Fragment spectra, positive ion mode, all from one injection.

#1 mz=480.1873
57.034|3
69.034|3
73.029|12 [C3H5O2+]
85.029|10 [C4H5O2+]
93.070|5 [C7H9+]
97.029|13 [C5H5O2+]
115.039|16 [C5H7O3+]
127.039|8 [C6H7O3+]
133.050|4
133.101|24 [C10H13+]
145.050|6 [C6H9O4+]
151.112|7 [C10H15O+]
169.049|22 [C8H9O4+]
259.082|2
286.106|2
290.102|3
300.158|2
303.112|2
317.065|22 [C16H13O7+]
318.068|51
318.098|22 [C16H16NO6+]
318.133|100 [C17H20NO5+]
318.170|25 [C18H24NO4+]
480.189|19 [precursor]
ID: The ion is C23H30NO10+. Another ion of the same compound would help confirm this. It comes off at 244 s.

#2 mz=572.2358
85.029|6 [C4H5O2+]
121.029|5 [C7H5O2+]
127.039|5 [C6H7O3+]
136.076|7
137.060|100 [C8H9O2+]
145.050|3
161.059|2
165.055|12 [C9H9O3+]
179.070|3
182.081|37 [C9H12NO3+]
191.070|6 [C11H11O3+]
203.070|3
221.081|2
248.054|3
277.085|5 [C18H13O3+]
284.104|2
285.112|4 [C17H17O4+]
297.112|6 [C18H17O4+]
299.127|3
309.112|19 [C19H17O4+]
315.122|10 [C18H19O5+]
327.122|17
345.133|54 [C19H21O6+]
357.132|3
ID: The ion is C26H38NO13+. It comes off at 116 s.

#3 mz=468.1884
234.076|13 [C12H12NO4+]
288.123|26 [C16H18NO4+]
306.133|100 [C16H20NO5+]
450.176|5 [C22H28NO9+]
468.186|48 [precursor]
ID: The ion is C22H30NO10+. Likely class: Quinolines and derivatives. It comes off at 115 s.

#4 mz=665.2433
69.034|2
85.029|14 [C4H5O2+]
97.029|5 [C5H5O2+]
109.029|2
127.039|4
131.049|3
137.060|100 [C8H9O2+]
145.049|3
161.060|22 [C10H9O2+]
163.075|26 [C10H11O2+]
175.075|94 [C11H11O2+]
187.076|9 [C12H11O2+]
199.075|8 [C13H11O2+]
247.075|2
251.106|10 [C17H15O2+]
259.075|3
263.107|4 [C18H15O2+]
279.101|24 [C18H15O3+]
291.101|31 [C19H15O3+]
292.110|4
295.132|3
311.127|71 [C19H19O4+]
323.127|61 [C20H19O4+]
325.143|9 [C20H21O4+]
341.137|3
ID: The ion is C32H41O15+. Likely class: 2-arylbenzofuran flavonoids. It comes off at 241 s.

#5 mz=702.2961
59.996|2
82.913|3
87.954|3
121.831|3
137.060|11 [C8H9O2+]
151.075|19 [C9H11O2+]
161.060|6 [C10H9O2+]
163.075|79 [C10H11O2+]
175.075|10 [C11H11O2+]
177.091|100 [C11H13O2+]
189.092|3
195.102|4 [C11H15O3+]
219.101|11 [C13H15O3+]
221.118|40 [C13H17O3+]
262.042|3
287.128|22 [C17H19O4+]
299.123|4
309.056|3
311.127|10 [C19H19O4+]
313.143|26 [C19H21O4+]
318.843|3
331.154|80 [C19H23O5+]
335.338|5
335.371|5
343.153|12 [C20H23O5+]
408.239|3
674.176|3
682.241|4
ID: Ion C32H48NO16+, likely [M+NH4]+ of C32H44O16; structure open. Likely class: 2-arylbenzofuran flavonoids. It comes off at 228 s.

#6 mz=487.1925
81.034|6 [C5H5O+]
99.045|4
191.081|46 [C10H11N2O2+]
289.118|3
307.129|51 [C15H19N2O5+]
325.139|100 [C15H21N2O6+]
ID: The ion is C21H31N2O11+. It comes off at 222 s.

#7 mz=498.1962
136.062|3
187.133|2
264.086|9 [C13H14NO5+]
318.133|100 [C17H20NO5+]
336.144|18 [C17H22NO6+]
480.186|27 [C23H30NO10+]
498.197|13 [precursor]
ID: The ion is C23H32NO11+. It comes off at 249 s.

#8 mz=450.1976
57.034|8 [C3H5O+]
61.029|3
69.034|7 [C4H5O+]
73.029|29 [C3H5O2+]
85.029|28 [C4H5O2+]
97.029|23 [C5H5O2+]
115.039|33 [C5H7O3+]
121.065|34 [C8H9O+]
127.039|11 [C6H7O3+]
133.049|7 [C5H9O4+]
145.050|30 [C6H9O4+]
145.066|4
150.076|7 [C5H12NO4+]
163.060|9 [C6H11O5+]
163.074|3
187.075|17 [C12H11O2+]
205.086|20 [C12H13O3+]
217.086|5 [C13H13O3+]
223.060|5 [C11H11O5+]
229.085|8 [C14H13O3+]
235.096|6 [C13H15O4+]
241.070|7 [C11H13O6+]
247.096|7 [C14H15O4+]
265.107|10
270.149|8 [C17H20NO2+]
288.123|100 [C16H18NO4+]
288.158|13
295.102|4 [C11H19O9+]
ID: The ion is C19H32NO11+. Likely class: Organooxygen compounds. It comes off at 203 s.

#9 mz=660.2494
264.086|8 [C13H14NO5+]
286.108|2
318.133|100 [C17H20NO5+]
336.143|13 [C17H22NO6+]
426.139|3
480.186|67 [C23H30NO10+]
498.196|11 [C23H32NO11+]
642.239|22 [C29H40NO15+]
660.250|4 [precursor]
ID: Best ion formula, uncertain: C29H42NO16+. It comes off at 230 s.

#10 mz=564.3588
87.045|10 [C4H7O2+]
89.060|100 [C4H9O2+ (*CCOCCO)]
131.071|5 [C6H11O3+]
133.086|84 [C6H13O3+ (*CCOCCOCCO)]
175.097|3 [C8H15O4+]
177.112|29 [C8H17O4+ (*CCOCCOCCOCCO)]
221.137|4 [C10H21O5+ (*CCOCCOCCOCCOCCO)]
283.176|2
547.332|9 [C24H51O13+]
ID: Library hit: dodecaethylene glycol; C24H50O13; [M+NH4]+; OCCOCCOCCOCCOCCOCCOCCOCCOCCOCCOCCOCCO. Class: Organic oxygen compounds / Organooxygen compounds. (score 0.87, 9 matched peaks). It comes off at 253 s.

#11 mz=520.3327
87.045|8 [C4H7O2+]
89.060|100 [C4H9O2+ (*CCOCCO)]
131.070|4 [C6H11O3+]
133.086|81 [C6H13O3+ (*CCOCCOCCO)]
175.097|2 [C8H15O4+]
177.055|3
177.112|28 [C8H17O4+ (*CCOCCOCCOCCO)]
221.139|4 [C10H21O5+ (*CCOCCOCCOCCOCCO)]
283.175|2
358.090|2
503.306|12 [C22H47O12+]
ID: [M+NH4]+, C22H46O12, OCCOCCOCCOCCOCCOCCOCCOCCOCCOCCOCCO, undecaethylene glycol [level 2]. (Organooxygen compounds). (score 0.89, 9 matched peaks). It comes off at 247 s.

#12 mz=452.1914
218.081|15 [C12H12NO3+]
272.128|100 [C16H18NO3+]
290.138|70 [C16H20NO4+]
452.191|40 [precursor]
ID: Ion C22H30NO9+, likely [M+H]+ of C22H29NO9; structure open. It comes off at 236 s.

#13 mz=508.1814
188.070|10 [C11H10NO2+]
210.091|2
242.117|100 [C15H16NO2+]
260.128|74 [C15H18NO3+]
328.190|2
508.181|15 [precursor]
ID: The ion is C24H30NO11+. Likely class: Quinolines and derivatives. It comes off at 245 s.

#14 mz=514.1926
280.081|13 [C13H14NO6+]
292.117|4
334.128|4 [C17H20NO6+]
352.139|100 [C17H22NO7+]
514.190|10 [precursor]
ID: Best ion formula, uncertain: C23H32NO12+. It comes off at 116 s.

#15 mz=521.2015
103.055|5 [C8H7+]
131.049|100 [C9H7O+]
133.064|3
137.060|5 [C8H9O2+]
161.060|23 [C10H9O2+]
163.075|55 [C10H11O2+]
175.075|2
179.070|2
187.075|2
311.127|2
ID: The ion is C26H33O11+. It comes off at 229 s.

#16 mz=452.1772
61.029|4 [C2H5O2+]
69.034|4 [C4H5O+]
75.956|2
85.029|99 [C4H5O2+]
91.039|10 [C3H7O3+]
97.029|20 [C5H5O2+]
99.044|5 [C5H7O2+]
109.029|5 [C6H5O2+]
127.039|44 [C6H7O3+]
132.102|4
145.049|100 [C6H9O4+]
152.058|2
163.060|37 [C6H11O5+]
177.054|3
180.087|3
240.804|2
325.109|3
452.181|12 [precursor]
ID: Ion C18H30NO12+, likely [M+NH4]+ of C18H26O12; structure open. Likely class: Organooxygen compounds. It comes off at 137 s.
Possible structures for C18H26O12 [M+NH4]+ (probability): OCC1OC(OCC2OC(Oc3ccc(O)cc3)C(O)C(O)C2O)C(O)C(O)C1O 0.07; OCC1OC(OC2C(Oc3ccc(O)cc3)OC(CO)C(O)C2O)C(O)C(O)C1O 0.05; not listed 0.88

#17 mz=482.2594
57.034|6 [C3H5O+]
61.029|4 [C2H5O2+]
69.034|7 [C4H5O+]
73.029|26 [C3H5O2+]
79.055|3 [C6H7+]
81.070|3
83.050|2
85.029|17 [C4H5O2+]
93.070|47 [C7H9+]
95.086|8
97.029|23 [C5H5O2+]
97.065|3 [C6H9O+]
107.086|64 [C8H11+]
109.101|3
115.039|34 [C5H7O3+]
127.039|11 [C6H7O3+]
133.049|11 [C5H9O4+]
135.117|100 [C10H15+]
145.049|16 [C6H9O4+]
153.055|3
153.127|19 [C10H17O+]
163.060|6 [C6H11O5+]
223.060|4 [C11H11O5+]
241.071|5 [C11H13O6+]
259.081|4 [C11H15O7+]
267.158|2
295.102|4 [C11H19O9+]
ID: Level 3: related to the [M+NH4]+ ion of [(1S,5R)-6,6-Dimethylbicyclo[3.1.1]hept-2-en-2-yl]methyl 6-O-alpha-L-arabinopyranosyl-beta-D-glucopyranoside, CC1(C)C2CC=C(COC3OC(COC4OCC(O)C(O)C4O)C(O)C(O)C3O)C1C2, with +H2O (+18.0106 Da). Ion formula C21H40NO11+. The scaffold is a hypothesis. It comes off at 249 s.

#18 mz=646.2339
250.071|10 [C12H12NO5+]
304.118|100 [C16H18NO5+]
322.128|14 [C16H20NO6+]
466.171|63 [C22H28NO10+]
484.181|14 [C22H30NO11+]
628.224|18 [C28H38NO15+]
646.236|5 [precursor]
ID: The ion is C28H40NO16+. Likely class: Quinolines and derivatives. It comes off at 232 s.

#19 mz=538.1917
137.060|9 [C8H9O2+]
161.060|3
175.075|4
218.081|12 [C12H12NO3+]
272.128|100 [C16H18NO3+]
279.102|2
290.138|63 [C16H20NO4+]
311.127|6 [C19H19O4+]
494.201|2
538.191|17 [precursor]
ID: Ion C25H32NO12+, likely [M+H]+ of C25H31NO12; structure open. Likely class: Quinolines and derivatives. It comes off at 253 s.

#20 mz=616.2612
93.034|2
121.065|2
125.060|2
149.059|10 [C9H9O2+]
153.091|6 [C9H13O2+]
161.060|14 [C10H9O2+]
177.055|15 [C10H9O3+]
181.086|16 [C10H13O3+]
191.070|18 [C11H11O3+]
193.086|21 [C11H13O3+]
209.081|100 [C11H13O4+]
220.061|6 [C11H10NO4+]
274.107|88 [C15H16NO4+]
292.086|2
292.118|27 [C15H18NO5+]
436.159|29 [C21H26NO9+]
454.171|18 [C21H28NO10+]
ID: The ion is C28H42NO14+. It comes off at 250 s.

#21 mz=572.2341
82.905|2
85.029|7 [C4H5O2+]
137.060|100 [C8H9O2+]
145.050|2
179.070|3
191.071|6 [C11H11O3+]
203.070|2
221.081|4
277.086|5 [C18H13O3+]
285.112|3
297.111|9 [C18H17O4+]
299.129|3
309.112|19 [C19H17O4+]
315.122|9 [C18H19O5+]
327.122|23
335.374|2
335.408|5
345.133|61 [C19H21O6+]
465.844|2
554.176|2
ID: Ion C26H38NO13+, likely [M+NH4]+ of C26H34O13; structure open. It comes off at 197 s.
Possible structures for C26H34O13 [M+NH4]+ (probability): COc1cc(C2OCC(O)(Cc3ccc(OC4OC(CO)C(O)C(O)C4O)c(OC)c3)C2(O)CO)ccc1O 0.06; COc1cc(CC2(O)COC(c3ccc(OC4OC(CO)C(O)C(O)C4O)c(OC)c3)C2(O)CO)ccc1O 0.04; not listed 0.90

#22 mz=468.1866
234.076|13 [C12H12NO4+]
288.123|12 [C16H18NO4+]
306.133|100 [C16H20NO5+]
468.185|20 [precursor]
ID: The ion is C22H30NO10+. Likely class: Quinolines and derivatives. It comes off at 211 s.

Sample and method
Organism or sample type: Ptelea trifoliata
Mass spectrometer: Orbitrap Fusion
Material: flower
Setting: botanical garden, adult live plants
Study: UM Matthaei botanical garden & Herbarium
